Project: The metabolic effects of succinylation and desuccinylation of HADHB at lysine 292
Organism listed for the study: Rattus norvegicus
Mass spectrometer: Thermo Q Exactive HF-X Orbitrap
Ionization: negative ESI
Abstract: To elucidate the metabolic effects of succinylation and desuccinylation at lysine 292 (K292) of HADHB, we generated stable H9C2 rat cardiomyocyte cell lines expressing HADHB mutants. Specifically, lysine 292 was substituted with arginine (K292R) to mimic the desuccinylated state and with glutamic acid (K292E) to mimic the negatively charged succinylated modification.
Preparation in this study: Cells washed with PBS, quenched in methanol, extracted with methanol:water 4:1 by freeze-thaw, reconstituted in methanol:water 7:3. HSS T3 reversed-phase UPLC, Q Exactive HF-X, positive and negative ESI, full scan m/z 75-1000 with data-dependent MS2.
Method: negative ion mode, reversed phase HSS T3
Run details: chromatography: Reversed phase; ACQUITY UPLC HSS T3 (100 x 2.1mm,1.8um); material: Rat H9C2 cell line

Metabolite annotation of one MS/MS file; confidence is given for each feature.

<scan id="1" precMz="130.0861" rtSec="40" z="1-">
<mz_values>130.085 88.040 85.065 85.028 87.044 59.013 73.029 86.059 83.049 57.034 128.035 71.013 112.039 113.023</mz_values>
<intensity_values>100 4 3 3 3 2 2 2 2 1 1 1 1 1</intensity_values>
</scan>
Composition C6H12NO2-; not identified further.
Assigned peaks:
  130.085 precursor
  88.040 C3H6NO2- loss of C3H6
  87.044 C4H7O2- loss of C2H5N
  86.059 C4H8NO- loss of C2H4O
  85.065 C5H9O- loss of CH3NO
  85.028 C4H5O2- loss of C2H7N
  83.049 C5H7O- loss of CH5NO
  73.029 C3H5O2- loss of C3H7N
  71.013 C3H3O2- loss of C3H9N
  59.013 C2H3O2- loss of C4H9N
  57.034 C3H5O- loss of C3H7NO

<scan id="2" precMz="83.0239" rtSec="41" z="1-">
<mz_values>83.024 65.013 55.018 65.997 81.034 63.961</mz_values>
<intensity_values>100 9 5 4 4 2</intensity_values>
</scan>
Composition C3H3N2O-; not identified further.
Assigned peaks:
  83.024 precursor
  65.997 C3NO- loss of NH3
  65.013 C3HN2- loss of H2O

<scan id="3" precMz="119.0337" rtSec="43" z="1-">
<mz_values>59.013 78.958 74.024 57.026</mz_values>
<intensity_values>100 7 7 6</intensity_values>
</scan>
Composition C4H7O4-; not identified further.
Assigned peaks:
  59.013 C2H3O2- loss of C2H4O2

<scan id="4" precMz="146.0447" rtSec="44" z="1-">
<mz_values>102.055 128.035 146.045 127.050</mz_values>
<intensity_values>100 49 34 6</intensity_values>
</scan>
Composition C5H8NO4-; not identified further. Likely class: Carboxylic acids and derivatives.
Assigned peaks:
  146.045 precursor
  128.035 C5H6NO3- loss of H2O
  102.055 C4H8NO2- loss of CO2

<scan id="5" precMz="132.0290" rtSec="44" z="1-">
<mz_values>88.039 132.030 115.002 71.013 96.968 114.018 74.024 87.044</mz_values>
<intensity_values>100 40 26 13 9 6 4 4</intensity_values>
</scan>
Aspartic acid, NC(CC(=O)O)C(=O)O; C4H7NO4, [M-H]-. No standard was run. Likely class: Carboxylic acids and derivatives.
Structure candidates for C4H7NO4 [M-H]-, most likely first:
  Aspartic acid, NC(CC(=O)O)C(=O)O 96%
  other 4%
Assigned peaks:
  132.030 precursor
  115.002 C4H3O4- loss of NH3
  114.018 C4H4NO3- loss of H2O
  88.039 C3H6NO2- loss of CO2
  74.024 C2H4NO2- glycinate
  71.013 C3H3O2- loss of CH3NO2

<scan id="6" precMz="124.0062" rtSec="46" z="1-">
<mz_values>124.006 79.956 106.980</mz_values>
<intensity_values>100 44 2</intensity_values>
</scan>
[M-H]-, C2H7NO3S, NCCS(=O)(=O)O, Taurine [level 2].
Assigned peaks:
  124.006 precursor
  106.980 C2H3O3S- loss of NH3

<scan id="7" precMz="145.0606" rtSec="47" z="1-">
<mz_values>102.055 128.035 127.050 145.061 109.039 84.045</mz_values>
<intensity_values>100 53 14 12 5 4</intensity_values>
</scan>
Glutamine, NC(=O)CCC(N)C(=O)O; C5H10N2O3, [M-H]-. No standard was run. Likely class: Carboxylic acids and derivatives.
Structure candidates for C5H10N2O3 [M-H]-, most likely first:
  Glutamine, NC(=O)CCC(N)C(=O)O 90%
  other 10%
Assigned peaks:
  145.061 precursor
  128.035 C5H6NO3- loss of NH3
  127.050 C5H7N2O2- loss of H2O
  109.039 C5H5N2O- loss of 2 H2O
  102.055 C4H8NO2- loss of HNCO

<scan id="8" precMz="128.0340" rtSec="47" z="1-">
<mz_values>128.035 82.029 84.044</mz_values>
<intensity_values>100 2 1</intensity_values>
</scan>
Composition C5H6NO3-; not identified further. Likely class: Carboxylic acids and derivatives.
Assigned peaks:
  128.035 precursor
  84.044 C4H6NO- loss of CO2
  82.029 C4H4NO- loss of CH2O2

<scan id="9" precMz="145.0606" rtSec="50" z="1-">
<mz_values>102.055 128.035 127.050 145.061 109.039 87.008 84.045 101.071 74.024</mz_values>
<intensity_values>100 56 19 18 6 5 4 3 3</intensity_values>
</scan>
Glutamine, NC(=O)CCC(N)C(=O)O; C5H10N2O3, [M-H]-. No standard was run. Likely class: Carboxylic acids and derivatives.
Structure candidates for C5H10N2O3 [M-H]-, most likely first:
  Glutamine, NC(=O)CCC(N)C(=O)O 91%
  other 9%
Assigned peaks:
  145.061 precursor
  128.035 C5H6NO3- loss of NH3
  127.050 C5H7N2O2- loss of H2O
  109.039 C5H5N2O- loss of 2 H2O
  102.055 C4H8NO2- loss of HNCO
  87.008 C3H3O3- loss of C2H6N2
  84.045 C4H6NO- loss of CH3NO2

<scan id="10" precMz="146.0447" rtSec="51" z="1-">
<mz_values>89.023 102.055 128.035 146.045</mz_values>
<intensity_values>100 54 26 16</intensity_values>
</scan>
Ion C5H8NO4-, likely [M-H]- of C5H9NO4; structure open.
Structure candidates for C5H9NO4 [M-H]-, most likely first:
  glutamic acid, NC(CCC(=O)O)C(=O)O 39%
  other 61%
Assigned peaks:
  146.045 precursor
  128.035 C5H6NO3- loss of H2O
  102.055 C4H8NO2- loss of CO2
  89.023 C3H5O3- loss of C2H3NO

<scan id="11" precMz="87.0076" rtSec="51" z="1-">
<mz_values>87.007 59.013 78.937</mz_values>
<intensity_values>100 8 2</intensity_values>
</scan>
Composition C3H3O3-; not identified further. May be an in-source fragment.
Assigned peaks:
  87.007 precursor
  59.013 C2H3O2- loss of CO

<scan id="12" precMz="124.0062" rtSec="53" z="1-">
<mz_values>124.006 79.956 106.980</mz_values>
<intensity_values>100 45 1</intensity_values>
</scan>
C2H7NO3S, seen as [M-H]-. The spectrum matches Taurine, NCCS(=O)(=O)O (MSI level 2). (Organic acids and derivatives / Organic sulfonic acids and derivatives).
Assigned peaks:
  124.006 precursor
  106.980 C2H3O3S- loss of NH3

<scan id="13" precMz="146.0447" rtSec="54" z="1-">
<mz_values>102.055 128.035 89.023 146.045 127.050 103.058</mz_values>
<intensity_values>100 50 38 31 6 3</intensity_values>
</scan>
glutamic acid, NC(CCC(=O)O)C(=O)O; C5H9NO4, [M-H]-. No standard was run.
Structure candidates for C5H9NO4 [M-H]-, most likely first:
  glutamic acid, NC(CCC(=O)O)C(=O)O 93%
  other 7%
Assigned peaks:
  146.045 precursor
  128.035 C5H6NO3- loss of H2O
  102.055 C4H8NO2- loss of CO2
  89.023 C3H5O3- loss of C2H3NO

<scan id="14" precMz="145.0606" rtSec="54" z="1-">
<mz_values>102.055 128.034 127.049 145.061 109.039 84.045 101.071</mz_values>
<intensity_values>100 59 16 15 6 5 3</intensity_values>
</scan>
Glutamine, NC(=O)CCC(N)C(=O)O; C5H10N2O3, [M-H]-. No standard was run.
Structure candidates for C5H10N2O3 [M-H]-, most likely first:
  Glutamine, NC(=O)CCC(N)C(=O)O 91%
  other 9%
Assigned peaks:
  145.061 precursor
  128.034 C5H6NO3- loss of NH3
  127.049 C5H7N2O2- loss of H2O
  109.039 C5H5N2O- loss of 2 H2O
  102.055 C4H8NO2- loss of HNCO
  84.045 C4H6NO- loss of CH3NO2

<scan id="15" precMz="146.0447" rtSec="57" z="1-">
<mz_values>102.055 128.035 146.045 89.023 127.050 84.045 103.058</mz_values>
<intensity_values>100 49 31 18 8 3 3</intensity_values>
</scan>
Composition C5H8NO4-; not identified further. Likely class: Carboxylic acids and derivatives.
Assigned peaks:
  146.045 precursor
  128.035 C5H6NO3- loss of H2O
  102.055 C4H8NO2- loss of CO2
  89.023 C3H5O3- loss of C2H3NO

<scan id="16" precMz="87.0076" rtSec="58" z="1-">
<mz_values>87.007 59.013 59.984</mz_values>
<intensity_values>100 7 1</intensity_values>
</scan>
Composition C3H3O3-; not identified further. May be an in-source fragment.
Assigned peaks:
  87.007 precursor
  59.013 C2H3O2- loss of CO

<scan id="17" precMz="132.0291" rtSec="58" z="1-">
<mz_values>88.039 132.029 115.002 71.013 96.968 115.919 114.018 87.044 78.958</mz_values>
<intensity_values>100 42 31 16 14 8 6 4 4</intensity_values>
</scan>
Aspartic acid, NC(CC(=O)O)C(=O)O; C4H7NO4, [M-H]-. No standard was run. Likely class: Carboxylic acids and derivatives.
Structure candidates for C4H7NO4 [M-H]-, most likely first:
  Aspartic acid, NC(CC(=O)O)C(=O)O 96%
  other 4%
Assigned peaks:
  132.029 precursor
  115.002 C4H3O4- loss of NH3
  114.018 C4H4NO3- loss of H2O
  88.039 C3H6NO2- loss of CO2
  71.013 C3H3O2- loss of CH3NO2

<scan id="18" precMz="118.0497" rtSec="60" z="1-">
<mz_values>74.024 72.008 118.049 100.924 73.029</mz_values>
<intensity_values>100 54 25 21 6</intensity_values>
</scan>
threonine, CC(O)C(N)C(=O)O; C4H9NO3, [M-H]-. No standard was run. Likely class: Carboxylic acids and derivatives.
Structure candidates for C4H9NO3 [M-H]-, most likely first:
  threonine, CC(O)C(N)C(=O)O 92%
  other 8%
Assigned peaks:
  118.049 precursor
  74.024 C2H4NO2- glycinate
  73.029 C3H5O2- loss of CH3NO
  72.008 C2H2NO2- loss of C2H6O

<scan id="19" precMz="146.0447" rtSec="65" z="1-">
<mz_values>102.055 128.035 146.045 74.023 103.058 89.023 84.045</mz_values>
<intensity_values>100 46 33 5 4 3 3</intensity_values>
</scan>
glutamic acid, NC(CCC(=O)O)C(=O)O; C5H9NO4, [M-H]-. No standard was run. Likely class: Carboxylic acids and derivatives.
Structure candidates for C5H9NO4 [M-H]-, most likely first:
  glutamic acid, NC(CCC(=O)O)C(=O)O 95%
  other 5%
Assigned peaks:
  146.045 precursor
  128.035 C5H6NO3- loss of H2O
  102.055 C4H8NO2- loss of CO2
  74.023 C2H4NO2- glycinate

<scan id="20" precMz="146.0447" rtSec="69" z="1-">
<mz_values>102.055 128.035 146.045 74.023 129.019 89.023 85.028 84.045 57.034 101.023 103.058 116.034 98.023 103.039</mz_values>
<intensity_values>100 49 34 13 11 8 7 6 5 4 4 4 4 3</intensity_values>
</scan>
Composition C5H8NO4-; not identified further. Likely class: Carboxylic acids and derivatives.
Assigned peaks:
  146.045 precursor
  129.019 C5H5O4- loss of NH3
  128.035 C5H6NO3- loss of H2O
  102.055 C4H8NO2- loss of CO2
  101.023 C4H5O3- loss of CH3NO
  89.023 C3H5O3- loss of C2H3NO
  85.028 C4H5O2- loss of CH3NO2
  84.045 C4H6NO- loss of CH2O3
  74.023 C2H4NO2- loss of C3H4O2
  57.034 C3H5O- loss of C2H3NO3
